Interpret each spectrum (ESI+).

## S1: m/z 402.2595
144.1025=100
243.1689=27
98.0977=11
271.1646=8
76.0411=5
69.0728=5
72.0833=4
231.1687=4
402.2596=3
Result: C19H36N3O6+; most likely C19H35N3O6 as [M+H]+. No structure assigned. Likely class: Carboxylic acids and derivatives. Eluted at 725 s.
Fragment ions: m/z 144.1025 C7H14NO2+; m/z 243.1689 C12H23N2O3+; m/z 271.1646 C13H23N2O4+; m/z 402.2596 precursor

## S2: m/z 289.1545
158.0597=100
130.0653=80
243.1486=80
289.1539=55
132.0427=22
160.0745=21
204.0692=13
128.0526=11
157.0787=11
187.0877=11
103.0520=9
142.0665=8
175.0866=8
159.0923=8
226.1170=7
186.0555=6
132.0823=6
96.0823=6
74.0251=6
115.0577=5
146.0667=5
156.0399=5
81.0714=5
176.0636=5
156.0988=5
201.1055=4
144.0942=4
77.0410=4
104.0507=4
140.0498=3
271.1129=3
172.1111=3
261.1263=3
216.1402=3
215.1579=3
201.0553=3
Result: C16H21N2O3+; most likely C16H20N2O3 as [M+H]+. No structure assigned. Likely class: Carboxylic acids and derivatives. Eluted at 726 s.
Fragment ions: m/z 130.0653 C9H8N+; m/z 158.0597 C10H8NO+; m/z 159.0923 C10H11N2+; m/z 175.0866 C10H11N2O+; m/z 186.0555 C11H8NO2+; m/z 187.0877 C11H11N2O+; m/z 243.1486 C15H19N2O+ (loss of CH2O2); m/z 289.1539 precursor
Chance of each structure for C16H20N2O3 [M+H]+: CC(C)CC1NC(C(=O)O)CC12C(=O)Nc1ccccc12 (in silico): 18%; other: 82%

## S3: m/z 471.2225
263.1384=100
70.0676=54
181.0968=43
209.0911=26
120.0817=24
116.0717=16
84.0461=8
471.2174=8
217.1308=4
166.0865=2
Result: C24H31N4O6+; most likely C24H30N4O6 as [M+H]+. No structure assigned. Eluted at 741 s.
Fragment ions: m/z 116.0717 C5H10NO2+; m/z 120.0817 C8H10N+; m/z 181.0968 C9H13N2O2+; m/z 209.0911 C10H13N2O3+; m/z 263.1384 C14H19N2O3+
Chance of each structure: O=C1CCC(C(=O)N2CCCC2C(=O)NC(Cc2ccccc2)C(=O)N2CCCC2C(=O)O)N1 as [M+H]+ (in silico): 7%; O=C1CCC(C(=O)N2CCCC2C(=O)N2CCCC2C(=O)NC(Cc2ccccc2)C(=O)O)N1 as [M+H]+ (in silico): 5%; NC(CCC(=O)O)C(=O)N1CCCC1C(=O)NC(Cc1ccccc1)C(=O)N1CCCC1C(=O)O as [M+H-H2O]+ (in silico): 3%; other: 85%

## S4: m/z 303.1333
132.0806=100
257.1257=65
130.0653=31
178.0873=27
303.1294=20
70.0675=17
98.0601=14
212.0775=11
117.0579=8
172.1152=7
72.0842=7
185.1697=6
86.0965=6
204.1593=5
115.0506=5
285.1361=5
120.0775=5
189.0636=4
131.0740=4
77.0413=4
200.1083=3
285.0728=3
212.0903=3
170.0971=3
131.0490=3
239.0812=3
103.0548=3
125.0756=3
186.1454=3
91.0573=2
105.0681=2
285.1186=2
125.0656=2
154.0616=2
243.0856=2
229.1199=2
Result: C16H19N2O4+; most likely C16H18N2O4 as [M+H]+. No structure assigned. Eluted at 722 s.
Fragment ions: m/z 86.0965 C5H12N+; m/z 98.0601 C5H8NO+; m/z 115.0506 C4H7N2O2+; m/z 130.0653 C9H8N+; m/z 132.0806 C9H10N+; m/z 178.0873 C10H12NO2+
Chance of each structure for C16H18N2O4 [M+H]+: O=C(O)CN1C(=O)C2CCCN2C(=O)C1Cc1ccccc1 (in silico): 16%; other: 84%

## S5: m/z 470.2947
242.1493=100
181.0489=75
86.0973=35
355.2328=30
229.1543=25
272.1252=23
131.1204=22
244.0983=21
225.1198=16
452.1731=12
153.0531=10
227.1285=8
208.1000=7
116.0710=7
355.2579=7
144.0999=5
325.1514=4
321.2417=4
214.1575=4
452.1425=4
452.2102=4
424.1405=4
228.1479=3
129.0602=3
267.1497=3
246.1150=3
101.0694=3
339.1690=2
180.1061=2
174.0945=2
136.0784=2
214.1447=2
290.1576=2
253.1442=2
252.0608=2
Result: C22H40N5O6+; most likely C22H39N5O6 as [M+H]+. No structure assigned. Eluted at 729 s.
Fragment ions: m/z 86.0973 C5H12N+; m/z 116.0710 C5H10NO2+; m/z 181.0489 C9H9O4+; m/z 225.1198 C6H17N4O5+; m/z 229.1543 C11H21N2O3+; m/z 242.1493 C11H20N3O3+; m/z 244.0983 C14H14NO3+; m/z 272.1252 C11H18N3O5+; m/z 355.2328 C17H31N4O4+
Chance of each structure for C22H39N5O6 [M+H]+: CC(C)CC(N)C(=O)NC(CCC(N)=O)C(=O)NC(CC(C)C)C(=O)N1CCCC1C(=O)O (in silico): 6%; CCC(C)C(NC(=O)C(CCC(N)=O)NC(=O)C(N)CC(C)C)C(=O)N1CCCC1C(=O)O (in silico): 4%; other: 90%

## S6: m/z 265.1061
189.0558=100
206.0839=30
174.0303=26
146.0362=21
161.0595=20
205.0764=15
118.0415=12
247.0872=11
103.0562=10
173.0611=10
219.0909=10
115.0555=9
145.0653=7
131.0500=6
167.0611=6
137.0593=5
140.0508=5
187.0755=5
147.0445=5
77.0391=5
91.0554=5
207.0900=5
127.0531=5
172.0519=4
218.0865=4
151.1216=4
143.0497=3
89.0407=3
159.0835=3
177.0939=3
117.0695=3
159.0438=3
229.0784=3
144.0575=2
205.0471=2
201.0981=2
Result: C14H17O5+; most likely C14H16O5 as [M+H]+. No structure assigned. Eluted at 738 s.
Fragment ions: m/z 77.0391 C6H5+; m/z 91.0554 C7H7+; m/z 115.0555 C9H7+; m/z 118.0415 C8H6O+•; m/z 131.0500 C9H7O+; m/z 137.0593 C8H9O2+; m/z 145.0653 C10H9O+; m/z 146.0362 C9H6O2+•; m/z 147.0445 C9H7O2+; m/z 161.0595 C10H9O2+; m/z 174.0303 C10H6O3+•; m/z 187.0755 C12H11O2+ (loss of C2H6O3); m/z 189.0558 C11H9O3+ (loss of C3H8O2)

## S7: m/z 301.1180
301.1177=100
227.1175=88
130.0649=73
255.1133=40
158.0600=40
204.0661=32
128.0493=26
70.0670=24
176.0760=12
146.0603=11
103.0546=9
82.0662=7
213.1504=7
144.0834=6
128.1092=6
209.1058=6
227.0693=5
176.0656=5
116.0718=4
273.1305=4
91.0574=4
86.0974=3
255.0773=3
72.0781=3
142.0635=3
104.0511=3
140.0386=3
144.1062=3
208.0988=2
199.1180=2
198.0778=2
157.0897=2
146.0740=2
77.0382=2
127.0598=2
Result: C16H17N2O4+; most likely C16H16N2O4 as [M+H]+. No structure assigned. Eluted at 726 s.
Fragment ions: m/z 82.0662 C5H8N+; m/z 103.0546 C8H7+; m/z 116.0718 C5H10NO2+; m/z 128.0493 C9H6N+; m/z 130.0649 C9H8N+; m/z 146.0603 C9H8NO+; m/z 158.0600 C10H8NO+; m/z 204.0661 C11H10NO3+ (loss of C5H7NO); m/z 227.0693 C14H11O3+ (loss of C2H6N2O); m/z 227.1175 C14H15N2O+ (loss of C2H2O3); m/z 255.1133 C15H15N2O2+ (loss of CH2O2); m/z 301.1177 precursor

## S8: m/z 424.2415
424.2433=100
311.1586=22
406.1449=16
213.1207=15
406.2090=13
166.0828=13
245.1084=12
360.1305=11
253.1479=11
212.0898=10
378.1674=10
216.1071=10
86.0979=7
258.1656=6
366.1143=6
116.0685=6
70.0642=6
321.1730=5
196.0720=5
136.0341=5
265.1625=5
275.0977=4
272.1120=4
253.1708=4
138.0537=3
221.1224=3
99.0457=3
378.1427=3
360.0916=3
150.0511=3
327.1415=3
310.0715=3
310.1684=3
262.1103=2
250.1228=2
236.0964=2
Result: C19H35N3NaO6+; most likely C19H35N3O6 as [M+Na]+. No structure assigned. This ion alone may not settle the call. Eluted at 725 s.
Fragment ions: m/z 70.0642 C4H8N+; m/z 138.0537 C5H9NNaO2+; m/z 150.0511 C3H8N3O4+; m/z 196.0720 C8H10N3O3+; m/z 212.0898 C8H15NNaO4+; m/z 213.1207 C8H18N2NaO3+; m/z 253.1479 C17H19NO+•; m/z 253.1708 C17H21N2+; m/z 424.2433 precursor

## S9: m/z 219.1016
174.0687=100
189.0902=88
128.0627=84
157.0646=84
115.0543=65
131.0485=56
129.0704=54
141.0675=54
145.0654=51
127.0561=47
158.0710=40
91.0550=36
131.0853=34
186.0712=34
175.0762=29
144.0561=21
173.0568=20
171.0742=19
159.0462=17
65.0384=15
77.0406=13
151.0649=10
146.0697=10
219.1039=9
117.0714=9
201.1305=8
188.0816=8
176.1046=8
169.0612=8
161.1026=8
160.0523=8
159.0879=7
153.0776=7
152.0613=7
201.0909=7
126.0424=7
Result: Ion formula C13H15O3+; adduct and structure open. Eluted at 724 s.
Fragment ions: m/z 65.0384 C5H5+; m/z 91.0550 C7H7+; m/z 115.0543 C9H7+; m/z 128.0627 C10H8+•; m/z 129.0704 C10H9+ (loss of C3H6O3); m/z 131.0485 C9H7O+ (loss of C4H8O2); m/z 131.0853 C10H11+ (loss of C3H4O3); m/z 144.0561 C10H8O+•; m/z 145.0654 C10H9O+ (loss of C3H6O2); m/z 157.0646 C11H9O+ (loss of C2H6O2); m/z 174.0687 C11H10O2+•; m/z 175.0762 C11H11O2+ (loss of C2H4O); m/z 189.0902 C12H13O2+ (loss of CH2O); m/z 201.0909 C13H13O2+ (loss of H2O); m/z 219.1039 precursor

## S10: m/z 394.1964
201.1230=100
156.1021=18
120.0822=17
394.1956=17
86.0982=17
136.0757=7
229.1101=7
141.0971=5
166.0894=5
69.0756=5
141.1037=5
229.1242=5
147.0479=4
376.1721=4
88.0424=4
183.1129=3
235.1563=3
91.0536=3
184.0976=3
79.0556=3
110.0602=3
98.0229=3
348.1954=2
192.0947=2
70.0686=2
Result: C19H28N3O6+; most likely C19H27N3O6 as [M+H]+. No structure assigned. Eluted at 723 s.
Fragment ions: m/z 136.0757 C8H10NO+; m/z 156.1021 C8H14NO2+; m/z 201.1230 C9H17N2O3+; m/z 394.1956 precursor
Chance of each structure for C19H27N3O6 [M+H]+: Asp-Ile-Phe, CCC(C)C(NC(=O)C(N)CC(=O)O)C(=O)NC(Cc1ccccc1)C(=O)O: 52%; Asp-Leu-Phe, CC(C)CC(NC(=O)C(N)CC(=O)O)C(=O)NC(Cc1ccccc1)C(=O)O: 7%; other: 41%

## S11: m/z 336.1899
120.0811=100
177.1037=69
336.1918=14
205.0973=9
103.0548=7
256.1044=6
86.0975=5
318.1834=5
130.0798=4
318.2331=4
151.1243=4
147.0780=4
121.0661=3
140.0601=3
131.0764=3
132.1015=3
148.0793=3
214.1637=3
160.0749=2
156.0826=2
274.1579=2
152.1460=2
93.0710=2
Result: C17H26N3O4+; most likely C17H25N3O4 as [M+H]+. No structure assigned. Eluted at 730 s.
Fragment ions: m/z 86.0975 C5H12N+; m/z 103.0548 C8H7+; m/z 120.0811 C8H10N+; m/z 177.1037 C10H13N2O+; m/z 205.0973 C11H13N2O2+; m/z 318.1834 C17H24N3O3+ (loss of H2O); m/z 336.1918 precursor
Chance of each structure for C17H25N3O4 [M+H]+: Gly-Phe-Leu, CC(C)CC(NC(=O)C(Cc1ccccc1)NC(=O)CN)C(=O)O: 20%; Gly-Phe-Ile, CCC(C)C(NC(=O)C(Cc1ccccc1)NC(=O)CN)C(=O)O: 6%; Phe-Gly-Leu, CC(C)CC(NC(=O)CNC(=O)C(N)Cc1ccccc1)C(=O)O: 3%; other: 71%

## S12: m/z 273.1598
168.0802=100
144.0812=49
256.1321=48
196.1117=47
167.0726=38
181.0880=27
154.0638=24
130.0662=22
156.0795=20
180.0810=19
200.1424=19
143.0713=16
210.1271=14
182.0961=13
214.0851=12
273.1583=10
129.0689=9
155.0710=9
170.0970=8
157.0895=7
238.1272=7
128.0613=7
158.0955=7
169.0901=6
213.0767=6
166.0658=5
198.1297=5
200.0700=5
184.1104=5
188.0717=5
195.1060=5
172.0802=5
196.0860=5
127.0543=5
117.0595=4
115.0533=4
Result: C16H21N2O2+; most likely C16H20N2O2 as [M+H]+. No structure assigned. Eluted at 740 s.
Fragment ions: m/z 115.0533 C9H7+; m/z 127.0543 C10H7+; m/z 129.0689 C10H9+; m/z 130.0662 C9H8N+; m/z 144.0812 C10H10N+; m/z 158.0955 C11H12N+; m/z 167.0726 C12H9N+•; m/z 168.0802 C12H10N+; m/z 170.0970 C12H12N+; m/z 180.0810 C13H10N+ (loss of C3H11NO2); m/z 181.0880 C13H11N+•; m/z 182.0961 C13H12N+ (loss of C3H9NO2); m/z 188.0717 C11H10NO2+ (loss of C5H11N); m/z 196.1117 C14H14N+ (loss of C2H7NO2); m/z 200.0700 C12H10NO2+ (loss of C4H11N); m/z 200.1424 C14H18N+ (loss of C2H3NO2); m/z 210.1271 C15H16N+ (loss of CH5NO2); m/z 214.0851 C13H12NO2+ (loss of C3H9N); m/z 256.1321 C16H18NO2+ (loss of NH3); m/z 273.1583 precursor
Chance of each structure for C16H20N2O2 [M+H]+: CC(C)CC1NC(C(=O)O)Cc2c1[nH]c1ccccc21: 15%; CCCCC1NC(C(=O)O)Cc2c1[nH]c1ccccc21: 6%; CC(C)=CCc1[nH]c2ccccc2c1CC(N)C(=O)O: 4%; other: 75%

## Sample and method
Source given for the study: vinegar
Acquired on: Agilent 5977B,  TripleTOF5600
Material: commercial vinegar
Study: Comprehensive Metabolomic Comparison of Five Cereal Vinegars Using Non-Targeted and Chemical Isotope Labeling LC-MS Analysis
